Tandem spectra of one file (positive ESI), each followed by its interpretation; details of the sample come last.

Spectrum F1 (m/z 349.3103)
69.0706 72 C5H9+
81.0705 33 C6H9+
83.0861 48 C6H11+
89.0602 71
95.0860 61 C7H11+
97.0652 38 C6H9O+
97.1016 27 C7H13+
107.0858 35 C8H11+
109.1014 100 C8H13+
111.1171 27 C8H15+
121.1013 42
123.0805 60
123.1169 56
125.0961 27
137.0960 26
149.1323 24 C11H17+
151.0963 74
349.3098 47 C23H41O2+ precursor
Interpretation: Composition C23H41O2+; not identified further. Estimated probability 0.99. tR 733 s.

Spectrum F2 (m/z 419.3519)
57.0708 45 C4H9+
69.0707 52 C5H9+
71.0863 68 C5H11+
81.0705 30 C6H9+
83.0862 37 C6H11+
85.1018 37 C6H13+
95.0861 59 C7H11+
97.0653 51 C6H9O+
99.0445 32 C5H7O2+
107.0496 32 C7H7O+
107.0859 28 C8H11+
109.1015 94 C8H13+
111.0808 32 C7H11O+
121.1014 39
123.0806 100
123.1170 56
137.0960 26
149.0232 40
Interpretation: Composition C27H47O3+; not identified further. Estimated probability 0.99. tR 741 s.

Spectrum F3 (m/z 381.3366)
69.0707 58 C5H9+
81.0706 23 C6H9+
83.0863 43 C6H11+
89.0604 30
95.0861 63 C7H11+
97.1017 31 C7H13+
109.1016 100 C8H13+
111.0809 26 C7H11O+
111.1171 23 C8H15+
121.1015 31
123.0807 30
123.1170 53
135.1168 23
137.0961 34
137.1325 24 C10H17+
151.1482 29 C11H19+
340.3574 33
363.3261 45 C24H43O2+ loss of H2O
Interpretation: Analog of FA 22:1; mass difference +42.0106, +C2H2O. That gives C24H44O3 ([M+H]+). The formula is firmer than the structure. tR 745 s.

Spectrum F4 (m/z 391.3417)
57.0708 11 C4H9+
69.0707 18 C5H9+
81.0706 12 C6H9+
83.0862 14 C6H11+
89.0603 100
95.0861 20 C7H11+
97.0653 19 C6H9O+
99.0445 12 C5H7O2+
107.0707 10 C4H11O3+
107.0858 10 C8H11+
109.1016 26 C8H13+
113.0601 10 C6H9O2+
121.1014 13
123.0806 25
123.1170 17
133.0859 41
149.0233 14
195.1226 51 C8H19O5+
Interpretation: C22H47O5+; most likely C22H46O5 as [M+H]+. No structure assigned. Likely class: Organooxygen compounds. Estimated probability 0.94. tR 747 s.
Possible structures for C22H46O5 [M+H]+ (probability): 2-[2-[2-(2-tetradecoxyethoxy)ethoxy]ethoxy]ethanol, CCCCCCCCCCCCCCOCCOCCOCCOCCO (37%); not listed (63%)

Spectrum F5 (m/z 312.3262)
55.0551 8 C4H7+
57.0708 17 C4H9+
67.0551 12 C5H7+
69.0707 22 C5H9+
71.0864 10 C5H11+
81.0706 19 C6H9+
83.0862 16 C6H11+
95.0861 22 C7H11+
97.0653 11 C6H9O+
97.1018 8 C7H13+
107.0860 10 C8H11+
109.1016 35 C8H13+
113.0600 8
121.1015 9
123.0807 14
123.1171 14
173.1173 9
312.3262 100 C20H42NO+ precursor
Interpretation: Tentative composition C20H42NO+. Estimated probability 0.52. tR 752 s.

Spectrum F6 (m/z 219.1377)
95.0858 15 C7H11+
105.0701 12 C8H9+
107.0859 26 C8H11+
119.0855 24 C9H11+
121.1014 26
123.0805 25
133.1011 21
135.1168 19
145.1011 12 C11H13+ loss of C3H6O2
159.1167 60 C12H15+ loss of C2H4O2
161.0959 37 C11H13O+ loss of C3H6O
161.1323 26 C12H17+ loss of C2H2O2
173.1323 19 C13H17+ loss of CH2O2
177.0912 13 C11H13O2+ loss of C3H6
177.1272 50 C12H17O+ loss of C2H2O
178.1206 15
201.1270 24 C14H17O+ loss of H2O
219.1378 100 C14H19O2+ precursor
Interpretation: Composition C14H19O2+; not identified further. Estimated probability 1.00. tR 755 s.

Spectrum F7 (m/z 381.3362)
69.0707 68 C5H9+
81.0706 32 C6H9+
83.0862 46 C6H11+
89.0603 27
95.0861 59 C7H11+
97.1017 28 C7H13+
107.0859 25 C8H11+
109.1016 100 C8H13+
111.0809 25 C7H11O+
111.1171 23 C8H15+
121.1013 37
123.0807 34
123.1170 53
137.0961 33
137.1324 26 C10H17+
151.1480 31 C11H19+
340.3570 32
363.3258 54 C24H43O2+ loss of H2O
Interpretation: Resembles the [M+H]+ spectrum of FA 22:1 (m/z 339.3258); the precursor differs by +C2H2O. Ion C24H45O3+, neutral C24H44O3. Treat the relationship as a lead only. tR 768 s.

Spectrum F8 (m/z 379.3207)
57.0708 37 C4H9+
69.0707 72 C5H9+
71.0863 29 C5H11+
81.0705 37 C6H9+
83.0862 54 C6H11+
89.0603 59
95.0861 64 C7H11+
97.0653 30 C6H9O+
97.1017 45 C7H13+
107.0860 31 C8H11+
109.1015 100 C8H13+
111.1171 29 C8H15+
121.1014 40
123.0806 47
123.1170 50
195.1226 44
338.3415 47
379.3207 40 C24H43O3+ precursor
Interpretation: Tentative composition C24H43O3+. Estimated probability 0.76. tR 769 s.

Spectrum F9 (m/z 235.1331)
57.0708 24 C4H9+
95.0861 28 C7H11+
107.0860 41 C8H11+
109.1016 33 C8H13+
113.0601 42 C6H9O2+
119.0858 35 C9H11+
121.1014 31
123.0807 55
133.1012 35
135.0805 24 C9H11O+
137.0962 25
147.1164 24 C11H15+ loss of C3H4O3
159.1168 28 C12H15+ loss of C2H4O3
175.1118 47 C12H15O+ loss of C2H4O2
177.0912 33 C11H13O2+ loss of C3H6O
177.1273 48 C12H17O+ loss of C2H2O2
193.1224 34 C12H17O2+ loss of C2H2O
235.1326 100 C14H19O3+ precursor
Interpretation: Composition C14H19O3+; not identified further. Estimated probability 1.00. tR 770 s.

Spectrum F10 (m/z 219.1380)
95.0861 16 C7H11+
107.0859 25 C8H11+
119.0857 23 C9H11+
121.1014 25
123.0806 26
133.1013 23
135.0804 12 C9H11O+ loss of C5H8O
135.1169 19
149.0960 13 C10H13O+ loss of C4H6O
159.1167 66 C12H15+ loss of C2H4O2
161.0959 42 C11H13O+ loss of C3H6O
161.1322 26 C12H17+ loss of C2H2O2
173.1322 25 C13H17+ loss of CH2O2
177.0912 15 C11H13O2+ loss of C3H6
177.1272 52 C12H17O+ loss of C2H2O
178.1212 16
201.1271 28 C14H17O+ loss of H2O
219.1378 100 C14H19O2+ precursor
Interpretation: Composition C14H19O2+; not identified further. Estimated probability 1.00. tR 780 s.

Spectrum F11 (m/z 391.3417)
57.0708 28 C4H9+
69.0707 31 C5H9+
71.0863 26 C5H11+
81.0706 16 C6H9+
83.0862 21 C6H11+
85.1019 16 C6H13+
89.0602 100
95.0860 31 C7H11+
97.0652 25 C6H9O+
107.0858 15 C8H11+
109.0650 14 C7H9O+
109.1015 45 C8H13+
121.1013 17
123.0805 29
123.1168 27
133.0859 37
149.0233 31
195.1225 38 C8H19O5+
Interpretation: C22H47O5+; most likely C22H46O5 as [M+H]+. No structure assigned. Estimated probability 0.96. tR 781 s.
Possible structures for C22H46O5 [M+H]+ (probability): 2-[2-[2-(2-tetradecoxyethoxy)ethoxy]ethoxy]ethanol, CCCCCCCCCCCCCCOCCOCCOCCOCCO (27%); not listed (73%)

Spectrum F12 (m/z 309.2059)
59.0500 18 C3H7O+
69.0707 49 C5H9+
81.0705 25 C6H9+
83.0861 31 C6H11+
95.0860 51 C7H11+
97.0653 25 C6H9O+
107.0858 27 C8H11+
109.0651 28 C7H9O+
109.1015 72 C8H13+
111.0808 24 C7H11O+
113.0600 24 C6H9O2+
119.0856 17 C9H11+
121.1013 38
123.0805 100
123.1169 36
125.0960 17
137.0960 31
163.1118 18 C11H15O+
Interpretation: Composition C18H29O4+; not identified further. Estimated probability 0.99. tR 781 s.

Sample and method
Source given for the study: environmental samples
Sample metadata: extract: PPL solid-phase extraction; material: algae extract; method: laboratory 12
Data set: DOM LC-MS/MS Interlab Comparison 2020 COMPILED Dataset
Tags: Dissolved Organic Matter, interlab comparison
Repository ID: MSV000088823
